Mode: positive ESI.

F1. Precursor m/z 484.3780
81.0701 = 98 (C6H9+); 83.0604 = 30; 84.0444 = 65 (C4H6NO+); 86.0965 = 999 (C5H12N+); 87.0554 = 127 (C3H7N2O+); 89.0597 = 47; 95.0853 = 76 (C7H11+); 104.0527 = 139; 109.1011 = 54 (C8H13+); 123.1164 = 24; 130.0496 = 77 (C5H8NO3+); 132.1019 = 189 (C6H14NO2+); 133.0607 = 364 (C4H9N2O3+); 143.1178 = 205 (C7H15N2O+); 147.0764 = 99 (C5H11N2O3+); 189.1234 = 260 (C8H17N2O3+); 239.2374 = 53 (C16H31O+); 279.2312 = 49 (C18H31O2+); 284.2941 = 75 (C18H38NO+); 296.2580 = 67 (C18H34NO2+); 324.3263 = 50 (C21H42NO+); 447.3489 = 24
Call: C26H50N3O5+; most likely C26H49N3O5 as [M+H]+. No structure assigned. Estimated probability 0.99. It comes off at 330 s.

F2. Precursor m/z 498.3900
84.0445 = 190 (C4H6NO+); 86.0965 = 469 (C5H12N+); 101.0710 = 52 (C4H9N2O+); 130.0500 = 736 (C5H8NO3+); 132.1018 = 21; 147.0765 = 999 (C5H11N2O3+); 256.2629 = 21; 324.3255 = 11; 447.3474 = 18
Call: Composition C27H52N3O5+; not identified further. Likely class: Carboxylic acids and derivatives. Estimated probability 0.99. It comes off at 329 s.

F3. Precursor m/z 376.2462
83.0856 = 18; 86.0965 = 999 (C5H12N+); 95.0855 = 21; 109.1008 = 21; 121.1012 = 25; 204.0999 = 25; 259.0743 = 21; 263.1379 = 29; 264.1204 = 28; 316.2240 = 31; 348.3282 = 26; 373.1580 = 23; 376.2468 = 720 (C20H35NNaO4+ precursor)
Call: C20H35NNaO4+; most likely C20H35NO4 as [M+Na]+. No structure assigned. Likely class: Fatty Acyls. This ion alone may not settle the call. Estimated probability 0.92. It comes off at 329 s.

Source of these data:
Source: Zea mays
MS platform: Q-Exactive
Preparation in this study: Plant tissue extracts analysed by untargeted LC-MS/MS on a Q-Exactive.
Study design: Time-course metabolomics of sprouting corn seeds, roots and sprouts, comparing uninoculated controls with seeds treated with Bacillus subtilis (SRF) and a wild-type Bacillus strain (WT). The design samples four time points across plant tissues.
Treatment: uninoculated control
Material: seed
Time: time point T1
Data set: Corn Time Laps II
